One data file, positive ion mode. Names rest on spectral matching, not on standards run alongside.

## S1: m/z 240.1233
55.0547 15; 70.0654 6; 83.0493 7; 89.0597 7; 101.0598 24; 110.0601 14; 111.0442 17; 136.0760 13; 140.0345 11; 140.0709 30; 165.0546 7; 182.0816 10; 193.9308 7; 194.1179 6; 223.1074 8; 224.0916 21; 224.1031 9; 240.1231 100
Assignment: C12H18NO4+; most likely C12H17NO4 as [M+H]+. No structure assigned. It comes off at 0.4 min.
Peaks:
  55.0547 = C4H7+
  70.0654 = C4H8N+
  83.0493 = C5H7O+
  89.0597 = C4H9O2+
  101.0598 = C5H9O2+
  110.0601 = C6H8NO+
  111.0442 = C6H7O2+
  136.0760 = C8H10NO+
  140.0345 = C6H6NO3+
  140.0709 = C7H10NO2+
  165.0546 = C9H9O3+ loss of C3H9NO
  182.0816 = C9H12NO3+ loss of C3H6O
  194.1179 = C11H16NO2+ loss of CH2O2
  224.0916 = C11H14NO4+ loss of CH4
  240.1231 = C12H18NO4+ precursor

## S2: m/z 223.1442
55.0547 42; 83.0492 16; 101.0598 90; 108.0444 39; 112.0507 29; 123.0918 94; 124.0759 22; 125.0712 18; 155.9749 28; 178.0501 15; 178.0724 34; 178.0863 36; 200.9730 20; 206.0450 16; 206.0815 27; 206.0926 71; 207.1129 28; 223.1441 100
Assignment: Ion formula C12H19N2O2+; adduct and structure open. It comes off at 0.4 min.
Peaks:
  55.0547 = C4H7+
  83.0492 = C5H7O+
  101.0598 = C5H9O2+
  108.0444 = C6H6NO+
  123.0918 = C7H11N2+
  124.0759 = C7H10NO+ loss of C5H9NO
  125.0712 = C6H9N2O+ loss of C6H10O
  178.0863 = C10H12NO2+ loss of C2H7N
  207.1129 = C11H15N2O2+ loss of CH4
  223.1441 = C12H19N2O2+ precursor

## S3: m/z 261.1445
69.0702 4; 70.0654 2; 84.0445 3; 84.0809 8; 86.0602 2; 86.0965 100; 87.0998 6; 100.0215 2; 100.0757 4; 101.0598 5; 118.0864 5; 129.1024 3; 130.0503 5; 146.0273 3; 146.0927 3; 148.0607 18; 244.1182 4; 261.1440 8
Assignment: Formula C11H20N2O5, ion [M+H]+. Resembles Leu-Glu (CC(C)CC(N)C(=O)NC(CCC(=O)O)C(=O)O) but not peak for peak; possibly an isomer. (Organic acids and derivatives / Carboxylic acids and derivatives). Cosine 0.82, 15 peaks. It comes off at 0.4 min.
Peaks:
  69.0702 = C5H9+
  70.0654 = C4H8N+
  84.0445 = C4H6NO+
  84.0809 = C5H10N+
  86.0965 = C5H12N+
  100.0757 = C5H10NO+
  118.0864 = C5H12NO2+
  129.1024 = C6H13N2O+
  130.0503 = C5H8NO3+
  148.0607 = C5H10NO4+
  261.1440 = C11H21N2O5+ precursor

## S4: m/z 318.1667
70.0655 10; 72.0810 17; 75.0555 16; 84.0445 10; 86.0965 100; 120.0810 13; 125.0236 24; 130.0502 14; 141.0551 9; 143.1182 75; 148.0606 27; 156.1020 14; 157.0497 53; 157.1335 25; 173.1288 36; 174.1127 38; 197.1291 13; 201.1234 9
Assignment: C13H24N3O6+; most likely C13H23N3O6 as [M+H]+. No structure assigned. It comes off at 0.5 min.
Peaks:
  70.0655 = C4H8N+
  72.0810 = C4H10N+
  75.0555 = C2H7N2O+
  84.0445 = C4H6NO+
  86.0965 = C5H12N+
  120.0810 = C8H10N+
  125.0236 = C6H5O3+
  130.0502 = C5H8NO3+
  141.0551 = C7H9O3+
  143.1182 = C7H15N2O+
  148.0606 = C5H10NO4+
  156.1020 = C8H14NO2+
  157.0497 = C7H9O4+
  157.1335 = C8H17N2O+
  173.1288 = C8H17N2O2+
  174.1127 = C8H16NO3+
  197.1291 = C10H17N2O2+
  201.1234 = C9H17N2O3+

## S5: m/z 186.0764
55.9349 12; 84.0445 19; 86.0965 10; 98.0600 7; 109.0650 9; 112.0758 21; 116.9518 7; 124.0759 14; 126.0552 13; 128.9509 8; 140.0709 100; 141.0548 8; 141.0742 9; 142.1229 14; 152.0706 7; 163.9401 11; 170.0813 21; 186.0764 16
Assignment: Ion formula C8H12NO4+; adduct and structure open. It comes off at 0.4 min.
Structure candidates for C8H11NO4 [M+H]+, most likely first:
  1-(2-oxopropanoyl)pyrrolidine-2-carboxylic acid, CC(=O)C(=O)N1CCCC1C(=O)O 23%
  none of these 77%
Peaks:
  84.0445 = C4H6NO+
  86.0965 = C5H12N+ loss of C3O4
  98.0600 = C5H8NO+ loss of C3H4O3
  109.0650 = C7H9O+ loss of CH3NO3
  112.0758 = C6H10NO+ loss of C2H2O3
  124.0759 = C7H10NO+ loss of CH2O3
  126.0552 = C6H8NO2+ loss of C2H4O2
  140.0709 = C7H10NO2+ loss of CH2O2
  141.0548 = C7H9O3+ loss of CH3NO
  186.0764 = C8H12NO4+ precursor

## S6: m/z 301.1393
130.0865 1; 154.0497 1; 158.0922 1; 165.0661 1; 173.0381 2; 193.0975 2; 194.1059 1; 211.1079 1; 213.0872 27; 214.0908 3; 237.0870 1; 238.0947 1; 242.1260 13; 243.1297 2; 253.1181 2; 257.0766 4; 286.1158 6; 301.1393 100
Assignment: C13H21N2O6+; most likely C13H20N2O6 as [M+H]+. No structure assigned. Class: Carboxylic acids and derivatives. It comes off at 0.5 min.
Structure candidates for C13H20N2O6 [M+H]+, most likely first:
  COC1=C(NC=CCO)CC(O)(CO)CC1=NCC(=O)O (in silico) 8%
  CC=CNC1=C(OC)C(=NCC(=O)O)C(O)C(O)(CO)C1 (in silico) 3%
  none of these 89%
Peaks:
  130.0865 = C6H12NO2+
  154.0497 = C7H8NO3+
  193.0975 = C10H13N2O2+
  211.1079 = C10H15N2O3+ loss of C3H6O3
  213.0872 = C9H13N2O4+ loss of C4H8O2
  237.0870 = C11H13N2O4+ loss of C2H8O2
  242.1260 = C11H18N2O4+•
  253.1181 = C12H17N2O4+ loss of CH4O2
  257.0766 = C10H13N2O6+ loss of C3H8
  286.1158 = C12H18N2O6+•
  301.1393 = C13H21N2O6+ precursor

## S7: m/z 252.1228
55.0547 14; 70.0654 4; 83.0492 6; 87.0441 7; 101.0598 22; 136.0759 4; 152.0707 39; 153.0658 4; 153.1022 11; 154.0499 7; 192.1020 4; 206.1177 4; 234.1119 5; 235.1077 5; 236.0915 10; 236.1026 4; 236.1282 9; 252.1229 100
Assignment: Ion formula C13H18NO4+; adduct and structure open. It comes off at 0.5 min.
Peaks:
  55.0547 = C4H7+
  70.0654 = C4H8N+
  83.0492 = C5H7O+
  87.0441 = C4H7O2+
  101.0598 = C5H9O2+
  136.0759 = C8H10NO+
  152.0707 = C8H10NO2+
  154.0499 = C7H8NO3+ loss of C6H10O
  192.1020 = C11H14NO2+ loss of C2H4O2
  206.1177 = C12H16NO2+ loss of CH2O2
  234.1119 = C13H16NO3+ loss of H2O
  236.0915 = C12H14NO4+ loss of CH4
  252.1229 = C13H18NO4+ precursor

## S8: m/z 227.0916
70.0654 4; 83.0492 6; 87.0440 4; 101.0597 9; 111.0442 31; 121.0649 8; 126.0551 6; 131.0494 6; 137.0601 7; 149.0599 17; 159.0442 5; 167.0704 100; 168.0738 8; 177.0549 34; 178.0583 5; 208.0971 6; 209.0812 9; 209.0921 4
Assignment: C11H15O5+; most likely C11H14O5 as [M+H]+. No structure assigned. It comes off at 0.4 min.
Peaks:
  83.0492 = C5H7O+
  87.0440 = C4H7O2+
  101.0597 = C5H9O2+
  111.0442 = C6H7O2+
  121.0649 = C8H9O+
  131.0494 = C9H7O+ loss of C2H8O4
  137.0601 = C8H9O2+ loss of C3H6O3
  149.0599 = C9H9O2+ loss of C2H6O3
  159.0442 = C10H7O2+ loss of CH8O3
  167.0704 = C9H11O3+ loss of C2H4O2
  177.0549 = C10H9O3+ loss of CH6O2
  209.0812 = C11H13O4+ loss of H2O

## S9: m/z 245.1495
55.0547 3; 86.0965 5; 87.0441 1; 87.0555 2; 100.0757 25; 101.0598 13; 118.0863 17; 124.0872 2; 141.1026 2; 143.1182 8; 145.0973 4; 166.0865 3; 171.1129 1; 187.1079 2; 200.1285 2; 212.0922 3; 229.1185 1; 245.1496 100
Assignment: Ion formula C11H21N2O4+; adduct and structure open. Class: Carboxylic acids and derivatives. It comes off at 0.5 min.
Peaks:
  55.0547 = C4H7+
  86.0965 = C5H12N+
  87.0441 = C4H7O2+
  87.0555 = C3H7N2O+
  100.0757 = C5H10NO+
  101.0598 = C5H9O2+
  118.0863 = C5H12NO2+
  141.1026 = C7H13N2O+
  143.1182 = C7H15N2O+
  145.0973 = C6H13N2O2+
  166.0865 = C9H12NO2+ loss of C2H9NO2
  171.1129 = C8H15N2O2+ loss of C3H6O2
  187.1079 = C8H15N2O3+ loss of C3H6O
  200.1285 = C10H18NO3+ loss of CH3NO
  229.1185 = C10H17N2O4+ loss of CH4
  245.1496 = C11H21N2O4+ precursor

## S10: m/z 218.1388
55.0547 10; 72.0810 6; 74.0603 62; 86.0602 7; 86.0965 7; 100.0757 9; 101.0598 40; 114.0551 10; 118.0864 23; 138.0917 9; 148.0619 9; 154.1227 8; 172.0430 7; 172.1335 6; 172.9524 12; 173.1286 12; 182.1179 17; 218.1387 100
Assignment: Ion formula C10H20NO4+; adduct and structure open. It comes off at 0.4 min.
Peaks:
  55.0547 = C4H7+
  72.0810 = C4H10N+
  74.0603 = C3H8NO+
  86.0602 = C4H8NO+
  86.0965 = C5H12N+
  100.0757 = C5H10NO+
  101.0598 = C5H9O2+
  114.0551 = C5H8NO2+
  118.0864 = C5H12NO2+
  138.0917 = C8H12NO+ loss of C2H8O3
  154.1227 = C9H16NO+ loss of CH2O2 + H2O
  172.1335 = C9H18NO2+ loss of CH2O2
  182.1179 = C10H16NO2+ loss of 2 H2O
  218.1387 = C10H20NO4+ precursor

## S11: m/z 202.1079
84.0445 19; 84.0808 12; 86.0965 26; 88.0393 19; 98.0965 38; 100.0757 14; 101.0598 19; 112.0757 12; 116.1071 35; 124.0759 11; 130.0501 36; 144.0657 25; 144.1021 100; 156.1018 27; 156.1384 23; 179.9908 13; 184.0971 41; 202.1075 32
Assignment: Ion formula C9H16NO4+; adduct and structure open. It comes off at 0.5 min.
Peaks:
  84.0445 = C4H6NO+
  84.0808 = C5H10N+
  86.0965 = C5H12N+
  88.0393 = C3H6NO2+
  98.0965 = C6H12N+
  100.0757 = C5H10NO+
  101.0598 = C5H9O2+
  112.0757 = C6H10NO+ loss of C3H6O3
  116.1071 = C6H14NO+ loss of C3H2O3
  124.0759 = C7H10NO+ loss of C2H6O3
  130.0501 = C5H8NO3+ loss of C4H8O
  144.0657 = C6H10NO3+ loss of C3H6O
  144.1021 = C7H14NO2+ loss of C2H2O2
  156.1018 = C8H14NO2+ loss of CH2O2
  184.0971 = C9H14NO3+ loss of H2O
  202.1075 = C9H16NO4+ precursor

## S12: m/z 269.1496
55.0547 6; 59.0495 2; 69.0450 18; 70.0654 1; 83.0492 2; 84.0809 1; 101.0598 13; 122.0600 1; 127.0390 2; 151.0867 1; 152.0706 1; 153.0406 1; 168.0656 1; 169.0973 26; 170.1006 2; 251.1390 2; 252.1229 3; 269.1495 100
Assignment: Ion formula probably C13H21N2O4+. It comes off at 0.5 min.
Structure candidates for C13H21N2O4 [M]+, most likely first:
  O=C(O)CCCCn1cc[n+](CCCCC(=O)O)c1 (in silico) 17%
  none of these 83%
Peaks:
  55.0547 = C4H7+
  59.0495 = C3H7O+
  69.0450 = C3H5N2+
  70.0654 = C4H8N+
  83.0492 = C5H7O+
  101.0598 = C5H9O2+
  127.0390 = C6H7O3+
  152.0706 = C8H10NO2+
  168.0656 = C8H10NO3+
  169.0973 = C8H13N2O2+
  251.1390 = C13H19N2O3+ loss of H2O
  252.1229 = C13H18NO4+ loss of NH3
  269.1495 = C13H21N2O4+ precursor
